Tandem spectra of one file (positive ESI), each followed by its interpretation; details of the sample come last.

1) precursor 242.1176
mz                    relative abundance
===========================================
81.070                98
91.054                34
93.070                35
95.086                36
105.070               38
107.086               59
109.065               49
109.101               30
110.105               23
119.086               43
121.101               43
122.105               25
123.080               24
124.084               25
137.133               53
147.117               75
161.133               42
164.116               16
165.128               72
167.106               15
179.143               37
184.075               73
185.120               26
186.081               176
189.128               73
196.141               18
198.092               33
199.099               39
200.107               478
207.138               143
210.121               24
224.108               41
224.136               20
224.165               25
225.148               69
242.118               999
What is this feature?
Ion formula C15H16NO2+; adduct and structure open. (p = 0.91). tR 7.4 min.
Assigned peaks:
  81.070 C6H9+
  91.054 C7H7+
  93.070 C7H9+
  95.086 C7H11+
  105.070 C8H9+
  107.086 C8H11+
  109.065 C7H9O+
  119.086 C9H11+
  121.101 C9H13+
  123.080 C8H11O+
  184.075 C12H10NO+
  198.092 C13H12NO+
  200.107 C13H14NO+
  224.108 C15H14NO+
  242.118 precursor

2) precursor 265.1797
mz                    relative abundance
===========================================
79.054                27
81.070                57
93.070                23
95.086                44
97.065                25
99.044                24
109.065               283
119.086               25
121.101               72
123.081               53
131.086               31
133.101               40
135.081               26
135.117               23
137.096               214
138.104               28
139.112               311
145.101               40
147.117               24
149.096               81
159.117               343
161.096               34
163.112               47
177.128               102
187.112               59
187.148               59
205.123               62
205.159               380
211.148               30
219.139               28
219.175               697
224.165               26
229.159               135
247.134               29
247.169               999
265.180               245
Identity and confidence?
C16H25O3+; most likely C16H24O3 as [M+H]+. No structure assigned. (p = 0.89). tR 7.3 min.
Assigned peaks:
  81.070 C6H9+
  95.086 C7H11+
  109.065 C7H9O+
  121.101 C9H13+
  123.081 C8H11O+
  137.096 C9H13O+
  139.112 C9H15O+
  149.096 C10H13O+
  159.117 C12H15+
  163.112 C11H15O+
  177.128 C12H17O+
  187.112 C13H15O+
  187.148 C14H19+
  205.123 C13H17O2+
  205.159 C14H21O+
  219.175 C15H23O+
  229.159 C16H21O+
  247.169 C16H23O2+
  265.180 precursor

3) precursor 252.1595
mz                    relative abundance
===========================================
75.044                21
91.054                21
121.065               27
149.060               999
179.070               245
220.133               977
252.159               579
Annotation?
C14H22NO3+; most likely C14H21NO3 as [M+H]+. No structure assigned. Class: Benzene and substituted derivatives. (p = 1.00). tR 7.3 min.
Possible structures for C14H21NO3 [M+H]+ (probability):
  CCN(CC)C(=O)c1cccc(C(OC)OC)c1 (in silico) (0.14)
  N,N-diethyl-4-methoxy-3-(methoxymethyl)benzamide, CCN(CC)C(=O)c1ccc(OC)c(COC)c1 (0.04)
  other (0.82)
Assigned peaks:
  149.060 C9H9O2+
  179.070 C10H11O3+
  220.133 C13H18NO2+
  252.159 precursor

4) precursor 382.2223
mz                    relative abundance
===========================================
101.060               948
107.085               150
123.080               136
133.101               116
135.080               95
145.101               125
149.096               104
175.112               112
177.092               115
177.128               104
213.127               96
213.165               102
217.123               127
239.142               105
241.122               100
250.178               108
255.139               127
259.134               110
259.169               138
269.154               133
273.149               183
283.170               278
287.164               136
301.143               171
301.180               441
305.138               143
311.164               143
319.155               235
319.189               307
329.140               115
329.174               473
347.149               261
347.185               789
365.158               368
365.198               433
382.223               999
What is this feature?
C20H32NO6+; most likely C20H28O6 as [M+NH4]+. No structure assigned. (p = 0.92). tR 7.3 min.
Assigned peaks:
  101.060 C5H9O2+
  107.085 C8H11+
  123.080 C8H11O+
  133.101 C10H13+
  135.080 C9H11O+
  145.101 C11H13+
  149.096 C10H13O+
  175.112 C12H15O+
  177.092 C11H13O2+
  177.128 C12H17O+
  213.165 C16H21+
  217.123 C14H17O2+
  255.139 C17H19O2+
  259.169 C17H23O2+
  269.154 C18H21O2+
  273.149 C17H21O3+
  283.170 C19H23O2+
  287.164 C18H23O3+
  301.143 C18H21O4+
  301.180 C19H25O3+
  305.138 C17H21O5+
  311.164 C20H23O3+
  319.155 C18H23O5+
  347.185 C20H27O5+
  382.223 precursor

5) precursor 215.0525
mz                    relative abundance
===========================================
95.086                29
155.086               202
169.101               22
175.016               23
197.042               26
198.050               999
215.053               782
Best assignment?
Ion formula probably C13H11OS+. (p = 0.75). tR 7.3 min.
Possible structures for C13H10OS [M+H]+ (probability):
  9H-thioxanthene 10-oxide, O=S1c2ccccc2Cc2ccccc21 (0.22)
  1-methyldibenzothiophene 5-oxide, Cc1cccc2c1-c1ccccc1S2=O (0.04)
  other (0.74)
Assigned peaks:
  155.086 C12H11+
  198.050 C13H10S+•
  215.053 precursor

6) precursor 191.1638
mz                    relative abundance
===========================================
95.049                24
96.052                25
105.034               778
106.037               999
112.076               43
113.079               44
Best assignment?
No confident match or formula. tR 7.2 min.

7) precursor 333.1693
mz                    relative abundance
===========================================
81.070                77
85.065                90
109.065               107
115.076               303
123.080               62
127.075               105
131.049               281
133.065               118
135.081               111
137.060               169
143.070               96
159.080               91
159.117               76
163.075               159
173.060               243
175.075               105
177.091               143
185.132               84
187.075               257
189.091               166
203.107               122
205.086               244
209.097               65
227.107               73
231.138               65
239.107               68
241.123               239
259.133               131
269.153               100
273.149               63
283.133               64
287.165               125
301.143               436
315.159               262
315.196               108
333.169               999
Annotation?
Ion formula C19H25O5+; adduct and structure open. (p = 1.00). tR 7.2 min.
Assigned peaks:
  81.070 C6H9+
  85.065 C5H9O+
  109.065 C7H9O+
  115.076 C6H11O2+
  123.080 C8H11O+
  127.075 C7H11O2+
  131.049 C9H7O+
  133.065 C9H9O+
  135.081 C9H11O+
  137.060 C8H9O2+
  143.070 C7H11O3+
  159.080 C11H11O+
  159.117 C12H15+
  163.075 C10H11O2+
  173.060 C11H9O2+
  175.075 C11H11O2+
  177.091 C11H13O2+
  185.132 C14H17+
  187.075 C12H11O2+
  189.091 C12H13O2+
  203.107 C13H15O2+
  205.086 C12H13O3+
  227.107 C15H15O2+
  231.138 C15H19O2+
  239.107 C16H15O2+
  241.123 C16H17O2+
  259.133 C16H19O3+
  269.153 C18H21O2+
  273.149 C17H21O3+
  283.133 C18H19O3+
  287.165 C18H23O3+
  301.143 C18H21O4+
  315.159 C19H23O4+
  333.169 precursor

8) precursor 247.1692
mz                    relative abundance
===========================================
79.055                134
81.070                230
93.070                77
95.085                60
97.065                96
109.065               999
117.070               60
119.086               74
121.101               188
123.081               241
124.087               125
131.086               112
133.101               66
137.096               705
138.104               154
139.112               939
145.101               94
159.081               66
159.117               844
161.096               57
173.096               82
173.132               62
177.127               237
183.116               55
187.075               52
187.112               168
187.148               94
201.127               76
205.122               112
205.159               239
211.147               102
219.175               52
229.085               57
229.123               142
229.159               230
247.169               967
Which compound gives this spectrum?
Ion formula C16H23O2+; adduct and structure open. (p = 1.00). tR 7.3 min.
Assigned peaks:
  79.055 C6H7+
  81.070 C6H9+
  93.070 C7H9+
  95.085 C7H11+
  97.065 C6H9O+
  109.065 C7H9O+
  117.070 C9H9+
  119.086 C9H11+
  121.101 C9H13+
  123.081 C8H11O+
  131.086 C10H11+
  133.101 C10H13+
  137.096 C9H13O+
  139.112 C9H15O+
  145.101 C11H13+
  159.081 C11H11O+
  159.117 C12H15+
  161.096 C11H13O+
  173.096 C12H13O+
  173.132 C13H17+
  177.127 C12H17O+
  183.116 C14H15+
  187.112 C13H15O+
  187.148 C14H19+
  201.127 C14H17O+
  205.122 C13H17O2+
  205.159 C14H21O+
  211.147 C16H19+
  219.175 C15H23O+
  229.159 C16H21O+
  247.169 precursor

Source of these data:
Source given for the study: environmental samples
Mass spectrometer: Q Exactive
Material: reef water dissolved organic matter
Setting: coral reef
Data set: Moorea2021 Diel PearlJam Recharge
